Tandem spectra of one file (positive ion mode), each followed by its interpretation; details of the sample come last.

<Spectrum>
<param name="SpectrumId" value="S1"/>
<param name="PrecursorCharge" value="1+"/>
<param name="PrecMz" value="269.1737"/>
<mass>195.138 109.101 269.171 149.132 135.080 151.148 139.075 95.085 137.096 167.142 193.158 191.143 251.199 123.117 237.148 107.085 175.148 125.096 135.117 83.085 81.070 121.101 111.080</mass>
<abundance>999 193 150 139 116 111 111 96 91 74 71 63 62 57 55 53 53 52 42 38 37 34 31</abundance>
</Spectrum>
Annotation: The ion is C15H25O4+. Retention 276 s.
Peaks: 269.171: precursor; 237.148: C14H21O3+; 195.138: C12H19O2+; 193.158: C13H21O+; 191.143: C13H19O+; 175.148: C13H19+; 167.142: C11H19O+; 151.148: C11H19+; 149.132: C11H17+; 139.075: C8H11O2+; 137.096: C9H13O+; 135.117: C10H15+; 135.080: C9H11O+; 125.096: C8H13O+; 123.117: C9H15+; 109.101: C8H13+; 107.085: C8H11+; 95.085: C7H11+

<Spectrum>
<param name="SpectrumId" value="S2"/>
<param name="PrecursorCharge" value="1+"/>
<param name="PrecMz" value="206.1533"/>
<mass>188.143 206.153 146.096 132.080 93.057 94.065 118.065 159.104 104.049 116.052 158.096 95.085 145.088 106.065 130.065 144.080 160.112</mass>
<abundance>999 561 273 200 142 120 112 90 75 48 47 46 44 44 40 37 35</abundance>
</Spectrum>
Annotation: Ion C13H20NO+, likely [M+H]+ of C13H19NO; structure open. Retention 278 s.
Peaks: 206.153: precursor; 188.143: C13H18N+; 158.096: C11H12N+; 146.096: C10H12N+; 132.080: C9H10N+; 118.065: C8H8N+; 106.065: C7H8N+; 104.049: C7H6N+; 95.085: C7H11+; 94.065: C6H8N+; 93.057: C6H7N+•

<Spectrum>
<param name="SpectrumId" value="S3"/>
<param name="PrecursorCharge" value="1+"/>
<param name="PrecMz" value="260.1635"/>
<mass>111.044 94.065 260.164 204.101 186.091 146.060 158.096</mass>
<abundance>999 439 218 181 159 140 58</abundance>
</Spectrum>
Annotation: Ion C16H22NO2+, likely [M+H]+ of C16H21NO2; structure open. Retention 291 s.
Peaks: 260.164: precursor; 204.101: C12H14NO2+; 186.091: C12H12NO+; 158.096: C11H12N+; 146.060: C9H8NO+; 111.044: C6H7O2+; 94.065: C6H8N+

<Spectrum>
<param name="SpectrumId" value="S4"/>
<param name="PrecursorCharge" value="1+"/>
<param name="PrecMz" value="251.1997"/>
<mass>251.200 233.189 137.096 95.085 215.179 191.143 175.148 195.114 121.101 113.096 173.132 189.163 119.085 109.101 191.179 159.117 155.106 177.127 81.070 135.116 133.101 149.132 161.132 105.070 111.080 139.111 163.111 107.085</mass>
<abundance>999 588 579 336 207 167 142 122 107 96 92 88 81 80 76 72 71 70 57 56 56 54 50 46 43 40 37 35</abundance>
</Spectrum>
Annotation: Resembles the [M+H-H2O]+ spectrum of 5-hydroxyculmorin (CC1(C)C(O)CCC2(C)C3C(O)CC2(C)C(O)C31, m/z 237.1849); the precursor differs by +CH2. (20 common, 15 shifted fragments) That gives C16H27O2+. Probably one more CH2 (methylated form or homolog); the site is not known. The formula is firmer than the structure. Retention 296 s.
Peaks: 251.200: precursor; 233.189: C16H25O+; 215.179: C16H23+; 191.179: C14H23+; 189.163: C14H21+; 177.127: C12H17O+; 175.148: C13H19+; 173.132: C13H17+; 163.111: C11H15O+; 161.132: C12H17+; 149.132: C11H17+; 139.111: C9H15O+; 137.096: C9H13O+; 135.116: C10H15+; 133.101: C10H13+; 121.101: C9H13+; 119.085: C9H11+; 113.096: C7H13O+; 111.080: C7H11O+; 109.101: C8H13+; 107.085: C8H11+; 105.070: C8H9+; 95.085: C7H11+; 81.070: C6H9+

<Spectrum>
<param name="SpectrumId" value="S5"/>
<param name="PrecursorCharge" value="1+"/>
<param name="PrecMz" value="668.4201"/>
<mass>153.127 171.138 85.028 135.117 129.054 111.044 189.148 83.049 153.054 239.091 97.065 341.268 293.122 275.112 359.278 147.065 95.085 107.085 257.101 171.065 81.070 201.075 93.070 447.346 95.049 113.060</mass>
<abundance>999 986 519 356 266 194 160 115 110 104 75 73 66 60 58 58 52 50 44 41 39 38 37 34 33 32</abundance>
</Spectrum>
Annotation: Ion C32H62NO13+, likely [M+NH4]+ of C32H58O13; structure open. Retention 309 s.
Ranked candidates for C32H58O13 [M+NH4]+: Rha-Rha-C10-C10, CCCCCCCC(CC(=O)O)OC(=O)CC(CCCCCCC)OC1OC(C)C(O)C(O)C1OC1OC(C)C(O)C(O)C1O: 33%; CCCCCCCC(CC(=O)O)OC(=O)CC(CCCCCCC)OC1OC(C)C(O)C(OC2OC(C)C(O)C(O)C2O)C1O: 6%; other: 61%
Peaks: 359.278: C20H39O5+; 341.268: C20H37O4+; 293.122: C12H21O8+; 275.112: C12H19O7+; 257.101: C12H17O6+; 239.091: C12H15O5+; 189.148: C10H21O3+; 171.138: C10H19O2+; 171.065: C8H11O4+; 153.127: C10H17O+; 153.054: C8H9O3+; 147.065: C6H11O4+; 135.117: C10H15+; 129.054: C6H9O3+; 111.044: C6H7O2+; 107.085: C8H11+; 97.065: C6H9O+; 95.085: C7H11+; 85.028: C4H5O2+; 83.049: C5H7O+

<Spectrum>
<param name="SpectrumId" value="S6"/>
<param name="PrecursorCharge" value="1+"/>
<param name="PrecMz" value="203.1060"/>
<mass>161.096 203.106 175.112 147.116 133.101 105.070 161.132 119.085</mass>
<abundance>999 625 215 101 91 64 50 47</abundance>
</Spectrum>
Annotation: The ion is C13H15O2+. Retention 313 s.
Peaks: 203.106: precursor; 175.112: C12H15O+; 161.096: C11H13O+; 147.116: C11H15+; 133.101: C10H13+; 119.085: C9H11+; 105.070: C8H9+

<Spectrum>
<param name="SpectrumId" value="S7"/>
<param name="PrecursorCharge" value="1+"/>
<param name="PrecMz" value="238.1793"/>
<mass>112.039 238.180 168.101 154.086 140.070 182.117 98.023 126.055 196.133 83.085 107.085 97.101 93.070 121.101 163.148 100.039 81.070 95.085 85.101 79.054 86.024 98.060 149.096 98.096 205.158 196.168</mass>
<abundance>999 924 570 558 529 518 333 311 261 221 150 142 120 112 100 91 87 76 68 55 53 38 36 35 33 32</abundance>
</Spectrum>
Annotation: The ion is C14H24NO2+. Retention 320 s.
Peaks: 238.180: precursor; 196.133: C11H18NO2+; 182.117: C10H16NO2+; 168.101: C9H14NO2+; 163.148: C12H19+; 154.086: C8H12NO2+; 140.070: C7H10NO2+; 126.055: C6H8NO2+; 121.101: C9H13+; 112.039: C5H6NO2+; 107.085: C8H11+; 100.039: C4H6NO2+; 98.023: C4H4NO2+; 97.101: C7H13+; 95.085: C7H11+; 93.070: C7H9+; 86.024: C3H4NO2+; 85.101: C6H13+; 83.085: C6H11+; 81.070: C6H9+; 79.054: C6H7+

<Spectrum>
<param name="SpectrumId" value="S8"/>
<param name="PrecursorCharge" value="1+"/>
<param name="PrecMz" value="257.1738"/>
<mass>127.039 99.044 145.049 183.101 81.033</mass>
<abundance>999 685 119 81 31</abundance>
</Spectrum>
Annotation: Ion C14H25O4+, likely [M+H]+ of C14H24O4; structure open. Retention 328 s.
Peaks: 183.101: C10H15O3+; 145.049: C6H9O4+; 127.039: C6H7O3+; 99.044: C5H7O2+

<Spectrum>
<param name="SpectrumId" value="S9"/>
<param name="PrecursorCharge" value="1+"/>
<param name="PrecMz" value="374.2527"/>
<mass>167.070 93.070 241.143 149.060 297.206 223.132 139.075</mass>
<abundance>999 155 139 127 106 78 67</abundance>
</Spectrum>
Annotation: Ion C19H36NO6+, likely [M+NH4]+ of C19H32O6; structure open. Retention 341 s.
Peaks: 297.206: C17H29O4+; 241.143: C13H21O4+; 167.070: C9H11O3+; 149.060: C9H9O2+; 139.075: C8H11O2+; 93.070: C7H9+

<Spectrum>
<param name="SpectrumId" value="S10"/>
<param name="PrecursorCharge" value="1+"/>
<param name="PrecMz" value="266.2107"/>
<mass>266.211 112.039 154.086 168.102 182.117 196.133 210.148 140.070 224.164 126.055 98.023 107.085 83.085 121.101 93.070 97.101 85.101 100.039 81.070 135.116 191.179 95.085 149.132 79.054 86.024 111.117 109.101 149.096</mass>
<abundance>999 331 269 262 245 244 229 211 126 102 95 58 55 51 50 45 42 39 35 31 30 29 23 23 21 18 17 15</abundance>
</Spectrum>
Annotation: The ion is C16H28NO2+. Retention 355 s.
Peaks: 266.211: precursor; 224.164: C13H22NO2+; 210.148: C12H20NO2+; 196.133: C11H18NO2+; 191.179: C14H23+; 182.117: C10H16NO2+; 168.102: C9H14NO2+; 154.086: C8H12NO2+; 149.132: C11H17+; 149.096: C10H13O+; 140.070: C7H10NO2+; 135.116: C10H15+; 126.055: C6H8NO2+; 121.101: C9H13+; 112.039: C5H6NO2+; 111.117: C8H15+; 109.101: C8H13+; 107.085: C8H11+; 100.039: C4H6NO2+; 98.023: C4H4NO2+; 97.101: C7H13+; 95.085: C7H11+; 93.070: C7H9+; 86.024: C3H4NO2+; 85.101: C6H13+; 83.085: C6H11+; 81.070: C6H9+; 79.054: C6H7+

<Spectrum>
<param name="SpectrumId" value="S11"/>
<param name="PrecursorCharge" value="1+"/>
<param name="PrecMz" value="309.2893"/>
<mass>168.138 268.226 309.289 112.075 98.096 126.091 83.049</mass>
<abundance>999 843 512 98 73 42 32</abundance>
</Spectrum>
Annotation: Ion C19H37N2O+, likely [M+H]+ of C19H36N2O; structure open. Retention 378 s.
Peaks: 309.289: precursor; 168.138: C10H18NO+; 126.091: C7H12NO+; 112.075: C6H10NO+; 98.096: C6H12N+

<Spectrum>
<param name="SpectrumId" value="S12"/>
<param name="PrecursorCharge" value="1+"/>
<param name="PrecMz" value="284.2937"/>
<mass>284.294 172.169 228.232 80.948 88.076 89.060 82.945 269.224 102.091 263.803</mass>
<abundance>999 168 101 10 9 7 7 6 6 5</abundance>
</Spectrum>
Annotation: Ion C18H38NO+, likely [M+H]+ of C18H37NO; structure open. Retention 387 s.
Ranked candidates for C18H37NO [M+H]+: N-octyldecanamide, CCCCCCCCCC(=O)NCCCCCCCC: 30%; Dodecanamide, N-hexyl-, CCCCCCCCCCCC(=O)NCCCCCC: 5%; 8-methyl-N-octylnonanamide, CCCCCCCCNC(=O)CCCCCCC(C)C: 5%; N-(6-methylheptyl)decanamide, CCCCCCCCCC(=O)NCCCCCC(C)C: 4%; other: 56%
Peaks: 284.294: precursor; 228.232: C14H30NO+; 172.169: C10H22NO+; 88.076: C4H10NO+

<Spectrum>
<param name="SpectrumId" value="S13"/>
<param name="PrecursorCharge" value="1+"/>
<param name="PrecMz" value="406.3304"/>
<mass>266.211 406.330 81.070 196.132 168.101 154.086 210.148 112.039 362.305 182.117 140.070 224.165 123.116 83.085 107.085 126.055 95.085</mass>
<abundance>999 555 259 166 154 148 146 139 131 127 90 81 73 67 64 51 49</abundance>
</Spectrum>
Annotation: Ion C25H44NO3+, likely [M+H]+ of C25H43NO3; structure open. Retention 421 s.
Peaks: 406.330: precursor; 362.305: C23H40NO2+; 266.211: C16H28NO2+; 224.165: C13H22NO2+; 210.148: C12H20NO2+; 196.132: C11H18NO2+; 182.117: C10H16NO2+; 168.101: C9H14NO2+; 154.086: C8H12NO2+; 140.070: C7H10NO2+; 126.055: C6H8NO2+; 123.116: C9H15+; 112.039: C5H6NO2+; 107.085: C8H11+; 95.085: C7H11+; 83.085: C6H11+; 81.070: C6H9+

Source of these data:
Species: Homo sapiens
Mass spectrometer: Q Exactive
Clinical group: no disease reported
Method: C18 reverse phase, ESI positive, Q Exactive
Extract: methanol-water (1:1)
Material: tooth powder
Project: phase2 1000 teeth
